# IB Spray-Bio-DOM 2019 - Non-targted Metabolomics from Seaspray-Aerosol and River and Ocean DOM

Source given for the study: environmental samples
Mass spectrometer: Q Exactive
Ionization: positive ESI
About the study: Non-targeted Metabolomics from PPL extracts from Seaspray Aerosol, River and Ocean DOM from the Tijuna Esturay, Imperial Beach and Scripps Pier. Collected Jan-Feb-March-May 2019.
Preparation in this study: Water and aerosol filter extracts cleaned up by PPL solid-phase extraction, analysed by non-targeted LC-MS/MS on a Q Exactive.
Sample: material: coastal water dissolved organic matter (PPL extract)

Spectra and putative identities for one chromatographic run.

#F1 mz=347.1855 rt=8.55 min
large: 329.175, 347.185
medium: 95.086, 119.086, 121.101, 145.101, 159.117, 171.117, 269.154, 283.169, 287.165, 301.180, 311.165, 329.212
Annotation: Ion formula C20H27O5+; adduct and structure open.
Peak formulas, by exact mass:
  95.086 C7H11+
  119.086 C9H11+
  121.101 C9H13+
  159.117 C12H15+
  171.117 C13H15+
  269.154 C18H21O2+
  283.169 C19H23O2+
  287.165 C18H23O3+
  301.180 C19H25O3+
  311.165 C20H23O3+
  329.175 C20H25O4+
  347.185 C20H27O5+ (precursor)

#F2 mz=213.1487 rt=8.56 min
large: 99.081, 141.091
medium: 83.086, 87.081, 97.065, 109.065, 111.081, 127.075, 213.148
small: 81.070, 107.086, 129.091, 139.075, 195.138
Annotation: Ion formula C12H21O3+; adduct and structure open.
Peak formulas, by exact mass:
  81.070 C6H9+
  83.086 C6H11+
  87.081 C5H11O+
  97.065 C6H9O+
  99.081 C6H11O+
  109.065 C7H9O+
  111.081 C7H11O+
  127.075 C7H11O2+
  129.091 C7H13O2+
  141.091 C8H13O2+
  195.138 C12H19O2+
  213.148 C12H21O3+ (precursor)

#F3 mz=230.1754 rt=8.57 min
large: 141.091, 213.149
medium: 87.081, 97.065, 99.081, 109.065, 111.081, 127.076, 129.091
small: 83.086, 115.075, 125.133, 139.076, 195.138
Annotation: C12H24NO3+; most likely C12H20O3 as [M+NH4]+. No structure assigned.
Peak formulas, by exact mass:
  87.081 C5H11O+
  97.065 C6H9O+
  99.081 C6H11O+
  109.065 C7H9O+
  111.081 C7H11O+
  115.075 C6H11O2+
  127.076 C7H11O2+
  129.091 C7H13O2+
  141.091 C8H13O2+
  195.138 C12H19O2+
  213.149 C12H21O3+

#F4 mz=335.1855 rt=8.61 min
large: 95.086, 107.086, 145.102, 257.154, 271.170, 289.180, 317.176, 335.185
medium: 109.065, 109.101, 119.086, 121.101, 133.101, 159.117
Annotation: Ion formula C19H27O5+; adduct and structure open.
Peak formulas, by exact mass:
  95.086 C7H11+
  107.086 C8H11+
  109.065 C7H9O+
  109.101 C8H13+
  119.086 C9H11+
  121.101 C9H13+
  133.101 C10H13+
  159.117 C12H15+
  257.154 C17H21O2+
  271.170 C18H23O2+
  289.180 C18H25O3+
  317.176 C19H25O4+
  335.185 C19H27O5+ (precursor)

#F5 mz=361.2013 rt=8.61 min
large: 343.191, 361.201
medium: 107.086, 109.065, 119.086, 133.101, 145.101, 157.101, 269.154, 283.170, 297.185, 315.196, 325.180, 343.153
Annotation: Ion formula C21H29O5+; adduct and structure open.
Peak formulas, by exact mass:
  107.086 C8H11+
  109.065 C7H9O+
  119.086 C9H11+
  133.101 C10H13+
  157.101 C12H13+
  269.154 C18H21O2+
  283.170 C19H23O2+
  297.185 C20H25O2+
  315.196 C20H27O3+
  325.180 C21H25O3+
  343.191 C21H27O4+
  361.201 C21H29O5+ (precursor)

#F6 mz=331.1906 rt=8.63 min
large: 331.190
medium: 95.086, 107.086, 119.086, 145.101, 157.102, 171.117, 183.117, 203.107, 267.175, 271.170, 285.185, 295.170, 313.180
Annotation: Ion formula C20H27O4+; adduct and structure open.
Peak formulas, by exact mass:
  95.086 C7H11+
  107.086 C8H11+
  119.086 C9H11+
  157.102 C12H13+
  171.117 C13H15+
  183.117 C14H15+
  203.107 C13H15O2+
  267.175 C19H23O+
  271.170 C18H23O2+
  285.185 C19H25O2+
  295.170 C20H23O2+
  313.180 C20H25O3+
  331.190 C20H27O4+ (precursor)

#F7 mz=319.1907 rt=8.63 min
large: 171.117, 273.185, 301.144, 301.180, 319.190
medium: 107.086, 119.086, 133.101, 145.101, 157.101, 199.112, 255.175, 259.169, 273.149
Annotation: Ion formula C19H27O4+; adduct and structure open.
Peak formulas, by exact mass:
  107.086 C8H11+
  119.086 C9H11+
  133.101 C10H13+
  157.101 C12H13+
  171.117 C13H15+
  199.112 C14H15O+
  255.175 C18H23O+
  259.169 C17H23O2+
  273.149 C17H21O3+
  273.185 C18H25O2+
  301.180 C19H25O3+
  319.190 C19H27O4+ (precursor)

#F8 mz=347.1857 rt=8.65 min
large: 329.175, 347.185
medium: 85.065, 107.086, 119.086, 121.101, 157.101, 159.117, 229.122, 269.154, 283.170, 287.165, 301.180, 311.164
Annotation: Ion formula C20H27O5+; adduct and structure open.
Peak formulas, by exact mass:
  85.065 C5H9O+
  107.086 C8H11+
  119.086 C9H11+
  121.101 C9H13+
  157.101 C12H13+
  159.117 C12H15+
  229.122 C15H17O2+
  269.154 C18H21O2+
  283.170 C19H23O2+
  287.165 C18H23O3+
  301.180 C19H25O3+
  311.164 C20H23O3+
  329.175 C20H25O4+
  347.185 C20H27O5+ (precursor)

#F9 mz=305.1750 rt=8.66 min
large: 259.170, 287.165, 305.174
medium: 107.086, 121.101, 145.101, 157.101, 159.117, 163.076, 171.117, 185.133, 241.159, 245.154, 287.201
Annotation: Ion formula C18H25O4+; adduct and structure open.
Peak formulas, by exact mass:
  107.086 C8H11+
  121.101 C9H13+
  157.101 C12H13+
  159.117 C12H15+
  163.076 C10H11O2+
  171.117 C13H15+
  185.133 C14H17+
  241.159 C17H21O+
  245.154 C16H21O2+
  259.170 C17H23O2+
  287.165 C18H23O3+
  305.174 C18H25O4+ (precursor)

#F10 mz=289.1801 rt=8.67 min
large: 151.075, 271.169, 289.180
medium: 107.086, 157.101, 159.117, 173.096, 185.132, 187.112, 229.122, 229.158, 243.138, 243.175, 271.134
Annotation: Ion formula C18H25O3+; adduct and structure open.
Peak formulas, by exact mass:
  107.086 C8H11+
  151.075 C9H11O2+
  157.101 C12H13+
  159.117 C12H15+
  173.096 C12H13O+
  185.132 C14H17+
  187.112 C13H15O+
  229.122 C15H17O2+
  229.158 C16H21O+
  243.138 C16H19O2+
  243.175 C17H23O+
  271.169 C18H23O2+
  289.180 C18H25O3+ (precursor)

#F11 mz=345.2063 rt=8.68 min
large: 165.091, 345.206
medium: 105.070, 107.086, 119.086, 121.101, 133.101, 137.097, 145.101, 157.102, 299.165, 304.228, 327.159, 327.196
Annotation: Ion formula C21H29O4+; adduct and structure open.
Peak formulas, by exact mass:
  105.070 C8H9+
  107.086 C8H11+
  119.086 C9H11+
  121.101 C9H13+
  133.101 C10H13+
  137.097 C9H13O+
  157.102 C12H13+
  165.091 C10H13O2+
  299.165 C19H23O3+
  327.196 C21H27O3+
  345.206 C21H29O4+ (precursor)

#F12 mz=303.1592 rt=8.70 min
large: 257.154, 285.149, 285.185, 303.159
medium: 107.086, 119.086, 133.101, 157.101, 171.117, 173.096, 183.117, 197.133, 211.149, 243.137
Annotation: Ion formula C18H23O4+; adduct and structure open.
Peak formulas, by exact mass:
  107.086 C8H11+
  119.086 C9H11+
  133.101 C10H13+
  157.101 C12H13+
  171.117 C13H15+
  173.096 C12H13O+
  183.117 C14H15+
  197.133 C15H17+
  211.149 C16H19+
  243.137 C16H19O2+
  257.154 C17H21O2+
  285.149 C18H21O3+
  303.159 C18H23O4+ (precursor)

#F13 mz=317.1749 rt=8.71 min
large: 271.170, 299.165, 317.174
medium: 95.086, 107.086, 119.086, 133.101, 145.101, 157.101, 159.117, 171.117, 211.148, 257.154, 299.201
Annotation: Ion formula C19H25O4+; adduct and structure open.
Peak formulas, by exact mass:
  95.086 C7H11+
  107.086 C8H11+
  119.086 C9H11+
  133.101 C10H13+
  157.101 C12H13+
  159.117 C12H15+
  171.117 C13H15+
  211.148 C16H19+
  257.154 C17H21O2+
  271.170 C18H23O2+
  299.165 C19H23O3+
  317.174 C19H25O4+ (precursor)

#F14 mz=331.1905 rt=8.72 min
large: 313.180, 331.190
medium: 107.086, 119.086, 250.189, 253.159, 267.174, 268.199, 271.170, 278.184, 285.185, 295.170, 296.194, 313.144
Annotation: Ion formula C20H27O4+; adduct and structure open.
Peak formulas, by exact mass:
  107.086 C8H11+
  119.086 C9H11+
  253.159 C18H21O+
  267.174 C19H23O+
  271.170 C18H23O2+
  285.185 C19H25O2+
  295.170 C20H23O2+
  313.180 C20H25O3+
  331.190 C20H27O4+ (precursor)

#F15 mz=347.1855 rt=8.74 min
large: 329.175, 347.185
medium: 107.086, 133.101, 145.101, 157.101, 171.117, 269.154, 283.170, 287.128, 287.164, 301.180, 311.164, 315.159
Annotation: Ion formula C20H27O5+; adduct and structure open.
Peak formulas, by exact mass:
  107.086 C8H11+
  133.101 C10H13+
  157.101 C12H13+
  171.117 C13H15+
  269.154 C18H21O2+
  283.170 C19H23O2+
  287.128 C17H19O4+
  287.164 C18H23O3+
  301.180 C19H25O3+
  311.164 C20H23O3+
  315.159 C19H23O4+
  329.175 C20H25O4+
  347.185 C20H27O5+ (precursor)

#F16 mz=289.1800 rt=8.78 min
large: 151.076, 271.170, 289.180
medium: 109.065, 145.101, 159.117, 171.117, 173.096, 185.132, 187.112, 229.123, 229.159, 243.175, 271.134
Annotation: Ion formula C18H25O3+; adduct and structure open.
Peak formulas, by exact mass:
  109.065 C7H9O+
  151.076 C9H11O2+
  159.117 C12H15+
  171.117 C13H15+
  173.096 C12H13O+
  185.132 C14H17+
  187.112 C13H15O+
  229.123 C15H17O2+
  229.159 C16H21O+
  243.175 C17H23O+
  271.170 C18H23O2+
  289.180 C18H25O3+ (precursor)

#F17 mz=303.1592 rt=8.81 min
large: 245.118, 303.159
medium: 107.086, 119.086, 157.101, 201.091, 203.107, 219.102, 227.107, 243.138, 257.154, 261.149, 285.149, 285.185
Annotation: Ion formula C18H23O4+; adduct and structure open.
Peak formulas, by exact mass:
  107.086 C8H11+
  119.086 C9H11+
  157.101 C12H13+
  201.091 C13H13O2+
  203.107 C13H15O2+
  219.102 C13H15O3+
  227.107 C15H15O2+
  243.138 C16H19O2+
  245.118 C15H17O3+
  257.154 C17H21O2+
  261.149 C16H21O3+
  285.149 C18H21O3+
  303.159 C18H23O4+ (precursor)

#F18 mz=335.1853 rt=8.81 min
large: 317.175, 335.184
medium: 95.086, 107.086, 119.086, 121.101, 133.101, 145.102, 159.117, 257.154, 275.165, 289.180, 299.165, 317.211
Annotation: Ion formula C19H27O5+; adduct and structure open.
Peak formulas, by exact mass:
  95.086 C7H11+
  107.086 C8H11+
  119.086 C9H11+
  121.101 C9H13+
  133.101 C10H13+
  159.117 C12H15+
  257.154 C17H21O2+
  275.165 C17H23O3+
  289.180 C18H25O3+
  299.165 C19H23O3+
  317.175 C19H25O4+
  335.184 C19H27O5+ (precursor)

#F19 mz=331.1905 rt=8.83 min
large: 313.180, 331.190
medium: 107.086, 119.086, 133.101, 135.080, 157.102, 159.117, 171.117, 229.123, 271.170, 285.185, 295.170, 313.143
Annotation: Ion formula C20H27O4+; adduct and structure open.
Peak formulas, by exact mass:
  107.086 C8H11+
  119.086 C9H11+
  133.101 C10H13+
  135.080 C9H11O+
  157.102 C12H13+
  159.117 C12H15+
  171.117 C13H15+
  229.123 C15H17O2+
  271.170 C18H23O2+
  285.185 C19H25O2+
  295.170 C20H23O2+
  313.180 C20H25O3+
  331.190 C20H27O4+ (precursor)

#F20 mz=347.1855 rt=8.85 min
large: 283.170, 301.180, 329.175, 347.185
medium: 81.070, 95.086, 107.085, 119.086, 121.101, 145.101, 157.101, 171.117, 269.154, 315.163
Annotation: Ion formula C20H27O5+; adduct and structure open.
Peak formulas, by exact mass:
  81.070 C6H9+
  95.086 C7H11+
  107.085 C8H11+
  119.086 C9H11+
  121.101 C9H13+
  157.101 C12H13+
  171.117 C13H15+
  269.154 C18H21O2+
  283.170 C19H23O2+
  301.180 C19H25O3+
  329.175 C20H25O4+
  347.185 C20H27O5+ (precursor)

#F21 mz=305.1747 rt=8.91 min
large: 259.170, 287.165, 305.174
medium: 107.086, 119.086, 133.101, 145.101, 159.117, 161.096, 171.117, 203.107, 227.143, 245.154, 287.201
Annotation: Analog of parthenolide (C=C1C(=O)OC2C1CCC(C)=CCCC1(C)OC21); mass difference +56.0262, +C3H4O. Formula C18H24O4, [M+H]+. The link is tentative.
Peak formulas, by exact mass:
  107.086 C8H11+
  119.086 C9H11+
  133.101 C10H13+
  159.117 C12H15+
  161.096 C11H13O+
  171.117 C13H15+
  203.107 C13H15O2+
  227.143 C16H19O+
  245.154 C16H21O2+
  259.170 C17H23O2+
  287.165 C18H23O3+
  305.174 C18H25O4+ (precursor)

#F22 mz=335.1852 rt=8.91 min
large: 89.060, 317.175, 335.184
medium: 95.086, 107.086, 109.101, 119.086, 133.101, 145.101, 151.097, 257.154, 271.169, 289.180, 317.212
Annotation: Ion formula C19H27O5+; adduct and structure open.
Peak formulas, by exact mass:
  95.086 C7H11+
  107.086 C8H11+
  109.101 C8H13+
  119.086 C9H11+
  133.101 C10H13+
  151.097 C6H15O4+
  257.154 C17H21O2+
  271.169 C18H23O2+
  289.180 C18H25O3+
  317.175 C19H25O4+
  335.184 C19H27O5+ (precursor)

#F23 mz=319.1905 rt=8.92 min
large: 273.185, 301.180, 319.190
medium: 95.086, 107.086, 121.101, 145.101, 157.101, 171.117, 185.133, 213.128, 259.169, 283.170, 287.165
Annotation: Ion formula C19H27O4+; adduct and structure open.
Peak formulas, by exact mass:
  95.086 C7H11+
  107.086 C8H11+
  121.101 C9H13+
  157.101 C12H13+
  171.117 C13H15+
  185.133 C14H17+
  213.128 C15H17O+
  259.169 C17H23O2+
  273.185 C18H25O2+
  283.170 C19H23O2+
  287.165 C18H23O3+
  301.180 C19H25O3+
  319.190 C19H27O4+ (precursor)

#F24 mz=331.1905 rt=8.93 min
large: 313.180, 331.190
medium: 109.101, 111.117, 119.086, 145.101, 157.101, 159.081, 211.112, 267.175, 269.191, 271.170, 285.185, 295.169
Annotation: Ion formula C20H27O4+; adduct and structure open.
Peak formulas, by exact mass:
  109.101 C8H13+
  111.117 C8H15+
  119.086 C9H11+
  157.101 C12H13+
  159.081 C11H11O+
  211.112 C15H15O+
  267.175 C19H23O+
  269.191 C19H25O+
  271.170 C18H23O2+
  285.185 C19H25O2+
  295.169 C20H23O2+
  313.180 C20H25O3+
  331.190 C20H27O4+ (precursor)

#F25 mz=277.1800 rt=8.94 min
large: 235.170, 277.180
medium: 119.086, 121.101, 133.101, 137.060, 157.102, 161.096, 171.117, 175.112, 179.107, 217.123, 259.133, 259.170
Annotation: Ion formula C17H25O3+; adduct and structure open.
Peak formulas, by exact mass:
  119.086 C9H11+
  121.101 C9H13+
  133.101 C10H13+
  137.060 C8H9O2+
  157.102 C12H13+
  161.096 C11H13O+
  171.117 C13H15+
  175.112 C12H15O+
  179.107 C11H15O2+
  217.123 C14H17O2+
  235.170 C15H23O2+
  259.170 C17H23O2+
  277.180 C17H25O3+ (precursor)

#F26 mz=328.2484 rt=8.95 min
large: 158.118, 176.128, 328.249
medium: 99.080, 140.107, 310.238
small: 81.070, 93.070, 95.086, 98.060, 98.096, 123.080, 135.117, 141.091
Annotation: C18H33NO4, [M+H]+: CC(C)CC1NC(=O)CCCCCCCC(C)OC(=O)CC1O or an isomer (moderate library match).
Peak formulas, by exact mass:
  123.080 C8H11O+
  135.117 C10H15+
  140.107 C8H14NO+
  158.118 C8H16NO2+
  176.128 C8H18NO3+
  310.238 C18H32NO3+
  328.249 C18H34NO4+ (precursor)

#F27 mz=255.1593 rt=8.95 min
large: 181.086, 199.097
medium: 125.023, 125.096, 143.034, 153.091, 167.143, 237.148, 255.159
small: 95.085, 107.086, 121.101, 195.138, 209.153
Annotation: Ion formula C14H23O4+; adduct and structure open.
Peak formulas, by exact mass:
  125.023 C6H5O3+
  125.096 C8H13O+
  143.034 C6H7O4+
  153.091 C9H13O2+
  167.143 C11H19O+
  181.086 C10H13O3+
  195.138 C12H19O2+
  199.097 C10H15O4+
  209.153 C13H21O2+
  237.148 C14H21O3+
  255.159 C14H23O4+ (precursor)

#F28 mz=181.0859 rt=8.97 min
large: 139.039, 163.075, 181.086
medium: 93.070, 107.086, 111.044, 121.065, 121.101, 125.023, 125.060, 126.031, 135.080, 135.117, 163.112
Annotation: Ion formula C10H13O3+; adduct and structure open.
Peak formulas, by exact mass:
  93.070 C7H9+
  107.086 C8H11+
  111.044 C6H7O2+
  121.065 C8H9O+
  125.023 C6H5O3+
  125.060 C7H9O2+
  135.080 C9H11O+
  139.039 C7H7O3+
  163.075 C10H11O2+
  181.086 C10H13O3+ (precursor)

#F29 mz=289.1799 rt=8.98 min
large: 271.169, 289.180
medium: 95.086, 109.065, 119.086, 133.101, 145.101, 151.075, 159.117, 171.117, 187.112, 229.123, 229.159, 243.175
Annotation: Ion formula C18H25O3+; adduct and structure open.
Peak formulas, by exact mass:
  95.086 C7H11+
  109.065 C7H9O+
  119.086 C9H11+
  133.101 C10H13+
  151.075 C9H11O2+
  159.117 C12H15+
  171.117 C13H15+
  187.112 C13H15O+
  229.123 C15H17O2+
  229.159 C16H21O+
  243.175 C17H23O+
  271.169 C18H23O2+
  289.180 C18H25O3+ (precursor)

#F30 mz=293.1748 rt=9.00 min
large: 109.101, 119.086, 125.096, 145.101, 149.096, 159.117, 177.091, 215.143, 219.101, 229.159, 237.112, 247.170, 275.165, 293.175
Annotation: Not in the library, but it fragments like parthenolide (C=C1C(=O)OC2C1CCC(C)=CCCC1(C)OC21) offset by +44.0262 = +C2H4O. Likely C17H24O4, observed as [M+H]+. The formula is firmer than the structure.
Peak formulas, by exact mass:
  109.101 C8H13+
  119.086 C9H11+
  125.096 C8H13O+
  149.096 C10H13O+
  159.117 C12H15+
  177.091 C11H13O2+
  215.143 C15H19O+
  219.101 C13H15O3+
  229.159 C16H21O+
  247.170 C16H23O2+
  275.165 C17H23O3+
  293.175 C17H25O4+ (precursor)

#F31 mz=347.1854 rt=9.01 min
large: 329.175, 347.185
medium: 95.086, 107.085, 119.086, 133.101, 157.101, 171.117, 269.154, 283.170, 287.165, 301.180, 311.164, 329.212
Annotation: Ion formula C20H27O5+; adduct and structure open.
Peak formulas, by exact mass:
  95.086 C7H11+
  107.085 C8H11+
  119.086 C9H11+
  133.101 C10H13+
  157.101 C12H13+
  171.117 C13H15+
  269.154 C18H21O2+
  283.170 C19H23O2+
  287.165 C18H23O3+
  301.180 C19H25O3+
  311.164 C20H23O3+
  329.175 C20H25O4+
  347.185 C20H27O5+ (precursor)

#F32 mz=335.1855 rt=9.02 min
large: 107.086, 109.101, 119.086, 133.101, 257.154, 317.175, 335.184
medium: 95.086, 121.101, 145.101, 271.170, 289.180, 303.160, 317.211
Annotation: Ion formula C19H27O5+; adduct and structure open.
Peak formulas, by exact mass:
  95.086 C7H11+
  107.086 C8H11+
  109.101 C8H13+
  119.086 C9H11+
  121.101 C9H13+
  133.101 C10H13+
  257.154 C17H21O2+
  271.170 C18H23O2+
  289.180 C18H25O3+
  303.160 C18H23O4+
  317.175 C19H25O4+
  335.184 C19H27O5+ (precursor)

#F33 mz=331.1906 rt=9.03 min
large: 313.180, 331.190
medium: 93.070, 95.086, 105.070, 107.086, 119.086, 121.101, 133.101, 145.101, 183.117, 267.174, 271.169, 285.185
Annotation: Ion formula C20H27O4+; adduct and structure open.
Peak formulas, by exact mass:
  93.070 C7H9+
  95.086 C7H11+
  105.070 C8H9+
  107.086 C8H11+
  119.086 C9H11+
  121.101 C9H13+
  133.101 C10H13+
  183.117 C14H15+
  267.174 C19H23O+
  271.169 C18H23O2+
  285.185 C19H25O2+
  313.180 C20H25O3+
  331.190 C20H27O4+ (precursor)
